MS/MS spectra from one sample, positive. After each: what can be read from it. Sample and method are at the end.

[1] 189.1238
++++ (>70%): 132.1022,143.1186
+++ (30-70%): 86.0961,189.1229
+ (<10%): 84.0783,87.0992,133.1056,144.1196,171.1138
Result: C8H17N2O3+; most likely C8H16N2O3 as [M+H]+. No structure assigned. Class: Carboxylic acids and derivatives. (p = 0.99). Eluted at 0.8 min.
Peak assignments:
  m/z 86.0961 C5H12N+ (C3H5NO3 lost)
  m/z 132.1022 C6H14NO2+ (C2H3NO lost)
  m/z 143.1186 C7H15N2O+ (CH2O2 lost)
  m/z 171.1138 C8H15N2O2+ (H2O lost)
  m/z 189.1229 C8H17N2O3+ precursor
Candidates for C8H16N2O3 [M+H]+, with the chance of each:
  0.17 Gly-Ile, CCC(C)C(NC(=O)CN)C(=O)O
  0.83 other

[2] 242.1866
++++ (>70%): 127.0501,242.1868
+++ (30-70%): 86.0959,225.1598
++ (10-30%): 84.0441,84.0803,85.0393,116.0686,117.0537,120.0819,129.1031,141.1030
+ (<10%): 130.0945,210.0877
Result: The ion is C12H24N3O2+. (p = 0.97). Eluted at 0.8 min.
Peak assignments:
  m/z 84.0441 C4H6NO+ (C8H18N2O lost)
  m/z 84.0803 C5H10N+ (C7H14N2O2 lost)
  m/z 85.0393 C3H5N2O+ (C9H19NO lost)
  m/z 86.0959 C5H12N+ (C7H12N2O2 lost)
  m/z 120.0819 C8H10N+ (C4H14N2O2 lost)
  m/z 127.0501 C5H7N2O2+ (C7H17N lost)
  m/z 129.1031 C6H13N2O+ (C6H11NO lost)
  m/z 141.1030 C7H13N2O+ (C5H11NO lost)
  m/z 225.1598 C12H21N2O2+ (NH3 lost)
  m/z 242.1868 C12H24N3O2+ precursor

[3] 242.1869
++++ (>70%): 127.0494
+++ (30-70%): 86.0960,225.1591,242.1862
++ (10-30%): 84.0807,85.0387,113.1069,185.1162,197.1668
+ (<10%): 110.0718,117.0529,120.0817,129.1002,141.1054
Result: The ion is C12H24N3O2+. (p = 0.97). Eluted at 0.9 min.
Peak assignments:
  m/z 84.0807 C5H10N+ (C7H14N2O2 lost)
  m/z 86.0960 C5H12N+ (C7H12N2O2 lost)
  m/z 110.0718 C5H8N3+ (C7H16O2 lost)
  m/z 113.1069 C6H13N2+ (C6H11NO2 lost)
  m/z 120.0817 C8H10N+ (C4H14N2O2 lost)
  m/z 127.0494 C5H7N2O2+ (C7H17N lost)
  m/z 225.1591 C12H21N2O2+ (NH3 lost)
  m/z 242.1862 C12H24N3O2+ precursor

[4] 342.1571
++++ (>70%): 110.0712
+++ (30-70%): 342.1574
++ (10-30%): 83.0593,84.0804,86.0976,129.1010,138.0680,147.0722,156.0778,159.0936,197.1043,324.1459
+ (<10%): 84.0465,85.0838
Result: The ion is C17H20N5O3+. (p = 0.97). Eluted at 0.9 min.
Peak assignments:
  m/z 84.0804 C5H10N+
  m/z 86.0976 C5H12N+
  m/z 110.0712 C5H8N3+
  m/z 138.0680 C8H10O2+•
  m/z 156.0778 C6H10N3O2+ (C11H10N2O lost)
  m/z 197.1043 C8H13N4O2+ (C9H7NO lost)
  m/z 324.1459 C17H18N5O2+ (H2O lost)
  m/z 342.1574 C17H20N5O3+ precursor

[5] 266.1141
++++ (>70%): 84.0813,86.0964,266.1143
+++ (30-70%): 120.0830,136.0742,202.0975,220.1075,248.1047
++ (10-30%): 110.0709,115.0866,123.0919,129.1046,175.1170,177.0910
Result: Ion formula probably C12H16N3O4+. (p = 0.61). Eluted at 0.9 min.
Peak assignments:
  m/z 84.0813 C5H10N+ (C7H6N2O4 lost)
  m/z 86.0964 C5H12N+ (C7H4N2O4 lost)
  m/z 110.0709 C5H8N3+ (C7H8O4 lost)
  m/z 115.0866 C5H11N2O+ (C7H5NO3 lost)
  m/z 123.0919 C7H11N2+ (C5H5NO4 lost)
  m/z 177.0910 C11H13O2+ (CH3N3O2 lost)
  m/z 202.0975 C11H12N3O+ (CH2O2 + H2O lost)
  m/z 220.1075 C11H14N3O2+ (CH2O2 lost)
  m/z 248.1047 C12H14N3O3+ (H2O lost)
  m/z 266.1143 C12H16N3O4+ precursor

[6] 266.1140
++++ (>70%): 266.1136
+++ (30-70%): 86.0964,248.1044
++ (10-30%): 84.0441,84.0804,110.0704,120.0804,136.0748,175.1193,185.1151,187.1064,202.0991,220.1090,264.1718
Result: Ion formula probably C12H16N3O4+. (p = 0.60). Eluted at 1.0 min.
Peak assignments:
  m/z 84.0441 C4H6NO+ (C8H10N2O3 lost)
  m/z 84.0804 C5H10N+ (C7H6N2O4 lost)
  m/z 86.0964 C5H12N+ (C7H4N2O4 lost)
  m/z 120.0804 C8H10N+ (C4H6N2O4 lost)
  m/z 202.0991 C11H12N3O+ (CH2O2 + H2O lost)
  m/z 220.1090 C11H14N3O2+ (CH2O2 lost)
  m/z 248.1044 C12H14N3O3+ (H2O lost)
  m/z 266.1136 C12H16N3O4+ precursor
Candidates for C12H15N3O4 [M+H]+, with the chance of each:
  0.18 O=C(O)C(Cc1cnc[nH]1)NCc1ccc(CO)o1
  0.82 other

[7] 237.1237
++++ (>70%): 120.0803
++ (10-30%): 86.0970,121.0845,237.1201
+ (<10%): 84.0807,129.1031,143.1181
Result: C12H17N2O3+; most likely C12H16N2O3 as [M+H]+. No structure assigned. (p = 0.95). Eluted at 1.0 min.
Peak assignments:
  m/z 84.0807 C5H10N+ (C7H7NO3 lost)
  m/z 86.0970 C5H12N+ (C7H5NO3 lost)
  m/z 120.0803 C8H10N+ (C4H7NO3 lost)
  m/z 129.1031 C6H13N2O+ (C6H4O2 lost)

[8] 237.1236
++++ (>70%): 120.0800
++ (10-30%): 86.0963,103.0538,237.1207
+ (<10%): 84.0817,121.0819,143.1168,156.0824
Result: C12H17N2O3+; most likely C12H16N2O3 as [M+H]+. No structure assigned. (p = 0.92). Eluted at 1.0 min.
Peak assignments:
  m/z 84.0817 C5H10N+ (C7H7NO3 lost)
  m/z 86.0963 C5H12N+ (C7H5NO3 lost)
  m/z 103.0538 C8H7+ (C4H10N2O3 lost)
  m/z 120.0800 C8H10N+ (C4H7NO3 lost)

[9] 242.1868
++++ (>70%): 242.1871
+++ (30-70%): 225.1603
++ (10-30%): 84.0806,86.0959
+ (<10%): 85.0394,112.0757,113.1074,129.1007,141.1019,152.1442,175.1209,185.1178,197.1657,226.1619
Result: C12H24N3O2+; most likely C12H23N3O2 as [M+H]+. No structure assigned. (p = 0.72). Eluted at 1.1 min.
Peak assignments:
  m/z 84.0806 C5H10N+ (C7H14N2O2 lost)
  m/z 85.0394 C3H5N2O+ (C9H19NO lost)
  m/z 86.0959 C5H12N+ (C7H12N2O2 lost)
  m/z 112.0757 C6H10NO+ (C6H14N2O lost)
  m/z 113.1074 C6H13N2+ (C6H11NO2 lost)
  m/z 141.1019 C7H13N2O+ (C5H11NO lost)
  m/z 152.1442 C10H18N+ (C2H6N2O2 lost)
  m/z 197.1657 C11H21N2O+ (CH3NO lost)
  m/z 225.1603 C12H21N2O2+ (NH3 lost)
  m/z 242.1871 C12H24N3O2+ precursor
Candidates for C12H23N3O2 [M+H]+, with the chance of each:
  0.40 3-(4-aminobutyl)-6-(2-methylpropyl)piperazine-2,5-dione, CC(C)CC1NC(=O)C(CCCCN)NC1=O
  0.10 3-(4-aminobutyl)-6-[(2S)-butan-2-yl]piperazine-2,5-dione, CCC(C)C1NC(=O)C(CCCCN)NC1=O (in silico)
  0.50 other

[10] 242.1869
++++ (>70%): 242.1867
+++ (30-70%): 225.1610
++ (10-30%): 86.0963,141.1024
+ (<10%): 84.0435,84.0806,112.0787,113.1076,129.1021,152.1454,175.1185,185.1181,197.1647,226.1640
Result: C12H24N3O2+; most likely C12H23N3O2 as [M+H]+. No structure assigned. (p = 0.72). Eluted at 1.1 min.
Peak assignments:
  m/z 84.0806 C5H10N+ (C7H14N2O2 lost)
  m/z 86.0963 C5H12N+ (C7H12N2O2 lost)
  m/z 113.1076 C6H13N2+ (C6H11NO2 lost)
  m/z 129.1021 C6H13N2O+ (C6H11NO lost)
  m/z 141.1024 C7H13N2O+ (C5H11NO lost)
  m/z 197.1647 C11H21N2O+ (CH3NO lost)
  m/z 225.1610 C12H21N2O2+ (NH3 lost)
  m/z 242.1867 C12H24N3O2+ precursor
Candidates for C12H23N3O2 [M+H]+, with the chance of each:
  0.40 3-(4-aminobutyl)-6-(2-methylpropyl)piperazine-2,5-dione, CC(C)CC1NC(=O)C(CCCCN)NC1=O
  0.10 3-(4-aminobutyl)-6-[(2S)-butan-2-yl]piperazine-2,5-dione, CCC(C)C1NC(=O)C(CCCCN)NC1=O (in silico)
  0.50 other

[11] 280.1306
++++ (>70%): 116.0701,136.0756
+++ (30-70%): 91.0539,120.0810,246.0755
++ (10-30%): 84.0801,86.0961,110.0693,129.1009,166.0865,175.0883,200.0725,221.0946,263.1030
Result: C13H18N3O4+; most likely C13H17N3O4 as [M+H]+. No structure assigned. (p = 0.94). Eluted at 1.2 min.
Peak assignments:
  m/z 84.0801 C5H10N+ (C8H8N2O4 lost)
  m/z 86.0961 C5H12N+ (C8H6N2O4 lost)
  m/z 91.0539 C7H7+ (C6H11N3O4 lost)
  m/z 116.0701 C5H10NO2+ (C8H8N2O2 lost)
  m/z 120.0810 C8H10N+ (C5H8N2O4 lost)
  m/z 136.0756 C8H10NO+ (C5H8N2O3 lost)
  m/z 166.0865 C9H12NO2+ (C4H6N2O2 lost)
  m/z 263.1030 C13H15N2O4+ (NH3 lost)
Candidates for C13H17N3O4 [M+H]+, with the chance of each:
  0.30 asparaginyl-phenylalanine, NC(=O)CC(N)C(=O)NC(Cc1ccccc1)C(=O)O
  0.70 other

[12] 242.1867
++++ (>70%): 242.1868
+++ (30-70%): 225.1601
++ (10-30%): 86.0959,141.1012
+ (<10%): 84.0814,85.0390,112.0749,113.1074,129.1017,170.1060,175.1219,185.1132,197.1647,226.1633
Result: C12H24N3O2+; most likely C12H23N3O2 as [M+H]+. No structure assigned. (p = 0.72). Eluted at 1.2 min.
Peak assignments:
  m/z 84.0814 C5H10N+ (C7H14N2O2 lost)
  m/z 85.0390 C3H5N2O+ (C9H19NO lost)
  m/z 86.0959 C5H12N+ (C7H12N2O2 lost)
  m/z 112.0749 C6H10NO+ (C6H14N2O lost)
  m/z 113.1074 C6H13N2+ (C6H11NO2 lost)
  m/z 129.1017 C6H13N2O+ (C6H11NO lost)
  m/z 197.1647 C11H21N2O+ (CH3NO lost)
  m/z 225.1601 C12H21N2O2+ (NH3 lost)
  m/z 242.1868 C12H24N3O2+ precursor
Candidates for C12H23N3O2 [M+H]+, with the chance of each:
  0.40 3-(4-aminobutyl)-6-(2-methylpropyl)piperazine-2,5-dione, CC(C)CC1NC(=O)C(CCCCN)NC1=O
  0.10 3-(4-aminobutyl)-6-[(2S)-butan-2-yl]piperazine-2,5-dione, CCC(C)C1NC(=O)C(CCCCN)NC1=O (in silico)
  0.50 other

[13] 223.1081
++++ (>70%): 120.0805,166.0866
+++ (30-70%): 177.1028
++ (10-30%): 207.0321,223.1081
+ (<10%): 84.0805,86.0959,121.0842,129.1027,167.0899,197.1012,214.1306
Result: C11H14N2O3, [M+H]+: Glycyl-L-phenylalanine or an isomer (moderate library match). c1ccc(CC(NC(=O)CN)C(=O)O)cc1. Eluted at 1.2 min.
Peak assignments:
  m/z 120.0805 C8H10N+ (C3H5NO3 lost)
  m/z 166.0866 C9H12NO2+ (C2H3NO lost)
  m/z 177.1028 C10H13N2O+ (CH2O2 lost)
  m/z 223.1081 C11H15N2O3+ precursor

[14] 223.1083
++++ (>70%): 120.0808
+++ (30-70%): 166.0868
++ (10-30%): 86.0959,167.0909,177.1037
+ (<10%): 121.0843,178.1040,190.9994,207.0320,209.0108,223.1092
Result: [M+H]+ of Glycyl-L-phenylalanine (C11H14N2O3); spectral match. NCC(=O)NC(Cc1ccccc1)C(=O)O. Eluted at 1.2 min.
Peak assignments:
  m/z 120.0808 C8H10N+ phenylalanine immonium
  m/z 166.0868 C9H12NO2+ (C2H3NO lost)
  m/z 177.1037 C10H13N2O+ (CH2O2 lost)
  m/z 223.1092 C11H15N2O3+ precursor

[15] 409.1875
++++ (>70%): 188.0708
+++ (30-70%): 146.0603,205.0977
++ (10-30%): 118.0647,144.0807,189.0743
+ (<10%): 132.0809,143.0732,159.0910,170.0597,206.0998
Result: The ion is C22H25N4O4+. (p = 0.99). Eluted at 1.3 min.
Peak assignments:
  m/z 118.0647 C8H8N+
  m/z 132.0809 C9H10N+
  m/z 144.0807 C10H10N+
  m/z 146.0603 C9H8NO+
  m/z 159.0910 C10H11N2+
  m/z 170.0597 C11H8NO+
  m/z 188.0708 C11H10NO2+
  m/z 205.0977 C11H13N2O2+

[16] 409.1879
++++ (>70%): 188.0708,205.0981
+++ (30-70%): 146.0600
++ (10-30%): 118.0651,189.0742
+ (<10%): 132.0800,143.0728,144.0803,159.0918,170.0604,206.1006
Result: The ion is C22H25N4O4+. (p = 0.99). Eluted at 1.3 min.
Peak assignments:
  m/z 118.0651 C8H8N+
  m/z 132.0800 C9H10N+
  m/z 144.0803 C10H10N+
  m/z 146.0600 C9H8NO+
  m/z 159.0918 C10H11N2+
  m/z 170.0604 C11H8NO+
  m/z 188.0708 C11H10NO2+
  m/z 205.0981 C11H13N2O2+

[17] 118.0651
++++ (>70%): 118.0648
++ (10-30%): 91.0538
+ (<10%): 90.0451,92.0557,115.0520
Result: The ion is C8H8N+. (p = 0.99). Eluted at 1.3 min.
Peak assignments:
  m/z 91.0538 C7H7+ (HCN lost)
  m/z 118.0648 C8H8N+ precursor

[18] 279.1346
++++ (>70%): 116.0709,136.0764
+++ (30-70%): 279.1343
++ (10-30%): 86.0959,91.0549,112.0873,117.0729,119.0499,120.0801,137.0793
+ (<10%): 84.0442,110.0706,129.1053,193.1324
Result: Formula C14H18N2O4, ion [M+H]+. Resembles tyrosyl-proline (NC(Cc1ccc(O)cc1)C(=O)N1CCCC1C(=O)O) but not peak for peak; possibly an isomer. Eluted at 1.3 min.
Peak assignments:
  m/z 84.0442 C4H6NO+ (C10H13NO3 lost)
  m/z 86.0959 C5H12N+ (C9H7NO4 lost)
  m/z 91.0549 C7H7+ (C7H12N2O4 lost)
  m/z 116.0709 C5H10NO2+ (C9H9NO2 lost)
  m/z 119.0499 C8H7O+ (C6H12N2O3 lost)
  m/z 120.0801 C8H10N+ (C6H9NO4 lost)
  m/z 136.0764 C8H10NO+ (C6H9NO3 lost)
  m/z 279.1343 C14H19N2O4+ precursor

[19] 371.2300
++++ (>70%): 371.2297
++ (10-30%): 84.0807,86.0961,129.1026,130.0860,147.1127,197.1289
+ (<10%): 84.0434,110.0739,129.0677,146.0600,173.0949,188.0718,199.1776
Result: The ion is C17H31N4O5+. (p = 1.00). Eluted at 1.3 min.
Peak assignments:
  m/z 84.0807 C5H10N+
  m/z 86.0961 C5H12N+
  m/z 129.1026 C6H13N2O+
  m/z 130.0860 C6H12NO2+
  m/z 146.0600 C9H8NO+
  m/z 147.1127 C6H15N2O2+
  m/z 173.0949 C10H11N3+•
  m/z 188.0718 C11H10NO2+ (C6H21N3O3 lost)
  m/z 197.1289 C10H17N2O2+ (C7H14N2O3 lost)
  m/z 371.2297 C17H31N4O5+ precursor
Candidates, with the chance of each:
  0.20 Pyroglutamylisoleucyllysine, CCC(C)C(NC(=O)C1CCC(=O)N1)C(=O)NC(CCCCN)C(=O)O as [M+H]+
  0.07 PyroGlu-Leu-Lys, CC(C)CC(NC(=O)C1CCC(=O)N1)C(=O)NC(CCCCN)C(=O)O as [M+H]+
  0.04 glutamylisoleucyllysine, CCC(C)C(NC(=O)C(N)CCC(=O)O)C(=O)NC(CCCCN)C(=O)O as [M+H-H2O]+
  0.04 glutamylleucyllysine, CC(C)CC(NC(=O)C(N)CCC(=O)O)C(=O)NC(CCCCN)C(=O)O as [M+H-H2O]+
  0.65 other

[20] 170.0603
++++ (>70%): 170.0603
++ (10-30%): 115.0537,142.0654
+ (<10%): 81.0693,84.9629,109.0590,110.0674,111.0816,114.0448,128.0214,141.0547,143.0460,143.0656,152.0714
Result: C11H8NO+; most likely C11H7NO as [M+H]+. No structure assigned. (p = 0.93). Eluted at 1.4 min.
Peak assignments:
  m/z 115.0537 C9H7+ (C2HNO lost)
  m/z 142.0654 C10H8N+ (CO lost)
  m/z 170.0603 C11H8NO+ precursor
Candidates, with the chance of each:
  0.07 Indoleacrylic acid, O=C(O)C=Cc1c[nH]c2ccccc12 as [M+H-H2O]+
  0.05 furoquinoline, c1cnc2c(c1)ccc1occc12 as [M+H]+
  0.88 other

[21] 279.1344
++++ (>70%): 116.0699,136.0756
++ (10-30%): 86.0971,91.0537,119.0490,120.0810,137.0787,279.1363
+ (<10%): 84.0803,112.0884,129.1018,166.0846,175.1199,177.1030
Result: Formula C14H18N2O4, ion [M+H]+. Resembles tyrosyl-proline (c1cc(O)ccc1CC(N)C(=O)N1CCCC1C(=O)O) but not peak for peak; possibly an isomer. Eluted at 1.4 min.
Peak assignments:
  m/z 84.0803 C5H10N+ (C9H9NO4 lost)
  m/z 86.0971 C5H12N+ (C9H7NO4 lost)
  m/z 91.0537 C7H7+ (C7H12N2O4 lost)
  m/z 116.0699 C5H10NO2+ (C9H9NO2 lost)
  m/z 119.0490 C8H7O+ (C6H12N2O3 lost)
  m/z 120.0810 C8H10N+ (C6H9NO4 lost)
  m/z 136.0756 C8H10NO+ (C6H9NO3 lost)
  m/z 279.1363 C14H19N2O4+ precursor

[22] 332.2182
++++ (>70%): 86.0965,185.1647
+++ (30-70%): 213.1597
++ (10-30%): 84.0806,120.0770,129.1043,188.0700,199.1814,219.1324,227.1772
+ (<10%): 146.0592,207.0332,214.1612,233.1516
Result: C15H30N3O5+; most likely C15H29N3O5 as [M+H]+. No structure assigned. (p = 0.95). Eluted at 1.4 min.
Peak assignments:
  m/z 84.0806 C5H10N+
  m/z 86.0965 C5H12N+
  m/z 120.0770 C3H10N3O2+
  m/z 185.1647 C10H21N2O+ (C5H9NO4 lost)
  m/z 199.1814 C11H23N2O+ (C4H7NO4 lost)
  m/z 213.1597 C11H21N2O2+ (C4H9NO3 lost)
  m/z 227.1772 C12H23N2O2+ (C3H7NO3 lost)
Candidates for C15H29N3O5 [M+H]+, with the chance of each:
  0.26 Ile-Val-Thr, CCC(C)C(N)C(=O)NC(C(=O)NC(C(=O)O)C(C)O)C(C)C
  0.21 Leu-Val-Thr, CC(C)CC(N)C(=O)NC(C(=O)NC(C(=O)O)C(C)O)C(C)C
  0.53 other

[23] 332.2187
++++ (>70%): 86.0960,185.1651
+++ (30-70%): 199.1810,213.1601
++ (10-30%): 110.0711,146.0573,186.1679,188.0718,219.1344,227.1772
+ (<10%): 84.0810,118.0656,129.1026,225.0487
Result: C15H30N3O5+; most likely C15H29N3O5 as [M+H]+. No structure assigned. (p = 0.96). Eluted at 1.4 min.
Peak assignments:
  m/z 84.0810 C5H10N+
  m/z 86.0960 C5H12N+
  m/z 110.0711 C5H8N3+
  m/z 118.0656 C8H8N+
  m/z 129.1026 C6H13N2O+
  m/z 185.1651 C10H21N2O+ (C5H9NO4 lost)
  m/z 199.1810 C11H23N2O+ (C4H7NO4 lost)
  m/z 213.1601 C11H21N2O2+ (C4H9NO3 lost)
  m/z 219.1344 C9H19N2O4+ (C6H11NO lost)
  m/z 227.1772 C12H23N2O2+ (C3H7NO3 lost)
Candidates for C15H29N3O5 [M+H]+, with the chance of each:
  0.26 Ile-Val-Thr, CCC(C)C(N)C(=O)NC(C(=O)NC(C(=O)O)C(C)O)C(C)C
  0.21 Leu-Val-Thr, CC(C)CC(N)C(=O)NC(C(=O)NC(C(=O)O)C(C)O)C(C)C
  0.53 other

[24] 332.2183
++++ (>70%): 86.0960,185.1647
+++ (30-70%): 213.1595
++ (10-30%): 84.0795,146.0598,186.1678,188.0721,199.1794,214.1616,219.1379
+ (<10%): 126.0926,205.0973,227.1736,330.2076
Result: C15H30N3O5+; most likely C15H29N3O5 as [M+H]+. No structure assigned. (p = 0.97). Eluted at 1.4 min.
Peak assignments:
  m/z 86.0960 C5H12N+
  m/z 126.0926 C7H12NO+
  m/z 146.0598 C9H8NO+ (C6H22N2O4 lost)
  m/z 185.1647 C10H21N2O+ (C5H9NO4 lost)
  m/z 213.1595 C11H21N2O2+ (C4H9NO3 lost)
  m/z 219.1379 C14H19O2+ (CH11N3O3 lost)

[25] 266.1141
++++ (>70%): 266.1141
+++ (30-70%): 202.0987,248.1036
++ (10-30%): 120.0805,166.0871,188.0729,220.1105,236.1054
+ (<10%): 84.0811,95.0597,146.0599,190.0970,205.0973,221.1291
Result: C12H16N3O4+; most likely C12H15N3O4 as [M+H]+. No structure assigned. (p = 0.84). Eluted at 1.4 min.
Peak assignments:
  m/z 84.0811 C5H10N+ (C7H6N2O4 lost)
  m/z 95.0597 C5H7N2+ (C7H9NO4 lost)
  m/z 120.0805 C8H10N+ (C4H6N2O4 lost)
  m/z 146.0599 C9H8NO+ (C3H8N2O3 lost)
  m/z 166.0871 C9H12NO2+ (C3H4N2O2 lost)
  m/z 190.0970 C10H12N3O+ (C2H4O3 lost)
  m/z 202.0987 C11H12N3O+ (CH2O2 + H2O lost)
  m/z 205.0973 C11H13N2O2+ (CH3NO2 lost)
  m/z 248.1036 C12H14N3O3+ (H2O lost)
  m/z 266.1141 C12H16N3O4+ precursor

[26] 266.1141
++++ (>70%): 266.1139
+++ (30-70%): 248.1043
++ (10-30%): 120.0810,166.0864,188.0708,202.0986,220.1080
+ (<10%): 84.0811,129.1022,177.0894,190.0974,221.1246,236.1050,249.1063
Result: C12H16N3O4+; most likely C12H15N3O4 as [M+H]+. No structure assigned. (p = 0.85). Eluted at 1.4 min.
Peak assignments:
  m/z 84.0811 C5H10N+ (C7H6N2O4 lost)
  m/z 120.0810 C8H10N+ (C4H6N2O4 lost)
  m/z 129.1022 C6H13N2O+ (C6H3NO3 lost)
  m/z 166.0864 C9H12NO2+ (C3H4N2O2 lost)
  m/z 177.0894 C9H11N3O+•
  m/z 188.0708 C11H10NO2+ (CH6N2O2 lost)
  m/z 190.0974 C10H12N3O+ (C2H4O3 lost)
  m/z 202.0986 C11H12N3O+ (CH2O2 + H2O lost)
  m/z 220.1080 C11H14N3O2+ (CH2O2 lost)
  m/z 248.1043 C12H14N3O3+ (H2O lost)
  m/z 266.1139 C12H16N3O4+ precursor

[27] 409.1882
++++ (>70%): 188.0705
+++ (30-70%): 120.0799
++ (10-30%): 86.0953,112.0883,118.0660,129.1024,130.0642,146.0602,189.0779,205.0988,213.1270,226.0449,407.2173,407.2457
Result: C22H25N4O4+; most likely C22H24N4O4 as [M+H]+. No structure assigned. (p = 0.91). Eluted at 1.6 min.
Peak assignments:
  m/z 118.0660 C8H8N+
  m/z 129.1024 C6H13N2O+
  m/z 146.0602 C9H8NO+
  m/z 188.0705 C11H10NO2+
  m/z 189.0779 C9H9N4O+
  m/z 205.0988 C11H13N2O2+
  m/z 213.1270 C15H17O+ (C7H8N4O3 lost)
Candidates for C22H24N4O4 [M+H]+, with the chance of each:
  0.38 NC(Cc1ccccc1)C(=O)NCC(=O)NC(Cc1c[nH]c2ccccc12)C(=O)O
  0.17 NCC(=O)NC(Cc1ccccc1)C(=O)NC(Cc1c[nH]c2ccccc12)C(=O)O
  0.45 other

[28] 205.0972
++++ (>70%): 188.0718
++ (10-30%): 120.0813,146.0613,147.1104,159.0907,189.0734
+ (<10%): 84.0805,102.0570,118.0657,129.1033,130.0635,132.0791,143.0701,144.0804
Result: C11H13N2O2+; most likely C11H12N2O2 as [M+H]+. No structure assigned. (p = 0.98). Eluted at 1.8 min.
Peak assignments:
  m/z 84.0805 C5H10N+ (C6H3NO2 lost)
  m/z 118.0657 C8H8N+ (C3H5NO2 lost)
  m/z 120.0813 C8H10N+ (C3H3NO2 lost)
  m/z 144.0804 C10H10N+ (CH3NO2 lost)
  m/z 146.0613 C9H8NO+ (C2H5NO lost)
  m/z 188.0718 C11H10NO2+ (NH3 lost)
Candidates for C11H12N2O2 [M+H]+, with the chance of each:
  0.22 2-(1H-indol-3-ylmethylamino)acetic acid, O=C(O)CNCc1c[nH]c2ccccc12
  0.11 Tryptophan, NC(Cc1c[nH]c2ccccc12)C(=O)O
  0.67 other

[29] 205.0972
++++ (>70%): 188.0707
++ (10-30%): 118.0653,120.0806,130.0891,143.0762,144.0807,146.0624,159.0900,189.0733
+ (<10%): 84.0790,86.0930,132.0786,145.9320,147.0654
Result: C11H13N2O2+; most likely C11H12N2O2 as [M+H]+. No structure assigned. (p = 0.93). Eluted at 1.8 min.
Peak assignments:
  m/z 118.0653 C8H8N+ (C3H5NO2 lost)
  m/z 120.0806 C8H10N+ (C3H3NO2 lost)
  m/z 144.0807 C10H10N+ (CH3NO2 lost)
  m/z 188.0707 C11H10NO2+ (NH3 lost)
Candidates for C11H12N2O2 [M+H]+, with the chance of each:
  0.26 Tryptophan, NC(Cc1c[nH]c2ccccc12)C(=O)O
  0.06 2-(1H-indol-3-ylmethylamino)acetic acid, O=C(O)CNCc1c[nH]c2ccccc12
  0.68 other

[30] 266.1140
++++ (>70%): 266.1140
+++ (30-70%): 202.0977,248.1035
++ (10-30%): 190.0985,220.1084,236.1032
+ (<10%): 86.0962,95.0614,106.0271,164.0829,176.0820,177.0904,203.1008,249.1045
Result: C12H16N3O4+; most likely C12H15N3O4 as [M+H]+. No structure assigned. (p = 0.89). Eluted at 1.9 min.
Peak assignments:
  m/z 86.0962 C5H12N+ (C7H4N2O4 lost)
  m/z 95.0614 C5H7N2+ (C7H9NO4 lost)
  m/z 164.0829 C8H10N3O+ (C4H6O3 lost)
  m/z 176.0820 C9H10N3O+ (C3H6O3 lost)
  m/z 177.0904 C11H13O2+ (CH3N3O2 lost)
  m/z 190.0985 C10H12N3O+ (C2H4O3 lost)
  m/z 202.0977 C11H12N3O+ (CH2O2 + H2O lost)
  m/z 220.1084 C11H14N3O2+ (CH2O2 lost)
  m/z 236.1032 C11H14N3O3+ (CH2O lost)
  m/z 248.1035 C12H14N3O3+ (H2O lost)
  m/z 266.1140 C12H16N3O4+ precursor

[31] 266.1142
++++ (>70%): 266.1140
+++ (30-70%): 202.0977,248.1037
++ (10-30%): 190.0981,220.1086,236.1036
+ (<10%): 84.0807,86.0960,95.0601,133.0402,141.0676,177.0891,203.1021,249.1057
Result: C12H16N3O4+; most likely C12H15N3O4 as [M+H]+. No structure assigned. (p = 0.89). Eluted at 1.9 min.
Peak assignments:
  m/z 84.0807 C5H10N+ (C7H6N2O4 lost)
  m/z 86.0960 C5H12N+ (C7H4N2O4 lost)
  m/z 95.0601 C5H7N2+ (C7H9NO4 lost)
  m/z 133.0402 C7H5N2O+ (C5H11NO3 lost)
  m/z 190.0981 C10H12N3O+ (C2H4O3 lost)
  m/z 202.0977 C11H12N3O+ (CH2O2 + H2O lost)
  m/z 220.1086 C11H14N3O2+ (CH2O2 lost)
  m/z 236.1036 C11H14N3O3+ (CH2O lost)
  m/z 248.1037 C12H14N3O3+ (H2O lost)
  m/z 266.1140 C12H16N3O4+ precursor

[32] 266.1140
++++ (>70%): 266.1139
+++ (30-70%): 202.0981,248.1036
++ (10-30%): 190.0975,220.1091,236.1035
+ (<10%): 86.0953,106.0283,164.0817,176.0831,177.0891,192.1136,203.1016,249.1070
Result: C12H16N3O4+; most likely C12H15N3O4 as [M+H]+. No structure assigned. (p = 0.89). Eluted at 1.9 min.
Peak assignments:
  m/z 106.0283 C6H4NO+ (C6H12N2O3 lost)
  m/z 164.0817 C8H10N3O+ (C4H6O3 lost)
  m/z 176.0831 C9H10N3O+ (C3H6O3 lost)
  m/z 190.0975 C10H12N3O+ (C2H4O3 lost)
  m/z 192.1136 C10H14N3O+ (C2H2O3 lost)
  m/z 202.0981 C11H12N3O+ (CH2O2 + H2O lost)
  m/z 220.1091 C11H14N3O2+ (CH2O2 lost)
  m/z 236.1035 C11H14N3O3+ (CH2O lost)
  m/z 248.1036 C12H14N3O3+ (H2O lost)
  m/z 266.1139 C12H16N3O4+ precursor

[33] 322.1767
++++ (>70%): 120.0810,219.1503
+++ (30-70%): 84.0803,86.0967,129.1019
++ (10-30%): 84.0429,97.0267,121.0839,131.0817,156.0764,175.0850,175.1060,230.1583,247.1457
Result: C16H24N3O4+; most likely C16H23N3O4 as [M+H]+. No structure assigned. (p = 0.98). Eluted at 1.9 min.
Peak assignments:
  m/z 84.0803 C5H10N+
  m/z 86.0967 C5H12N+
  m/z 97.0267 C3H3N3O+•
  m/z 120.0810 C8H10N+
  m/z 129.1019 C6H13N2O+ (C10H11NO3 lost)
  m/z 131.0817 C5H11N2O2+ (C11H13NO2 lost)
  m/z 156.0764 C6H10N3O2+ (C10H14O2 lost)
  m/z 219.1503 C13H19N2O+ (C3H5NO3 lost)
  m/z 247.1457 C14H19N2O2+ (C2H5NO2 lost)
Candidates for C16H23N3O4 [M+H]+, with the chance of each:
  0.16 Phe-Val-Gly, CC(C)C(NC(=O)C(N)Cc1ccccc1)C(=O)NCC(=O)O
  0.05 Phe-Gly-Val, CC(C)C(NC(=O)CNC(=O)C(N)Cc1ccccc1)C(=O)O
  0.79 other

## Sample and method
Species: Paraeggerthella hongkongensis
Instrument: maXis
Preparation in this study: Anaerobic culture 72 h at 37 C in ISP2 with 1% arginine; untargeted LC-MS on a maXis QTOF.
Strain: RC22A
Setting: anaerobic, 37 C
Medium: ISP2 with 1% arginine
Method: maXis
Time: 72 h
Title: UCSF E lenta cultures of 30 isolates
Tags: culture
Accession: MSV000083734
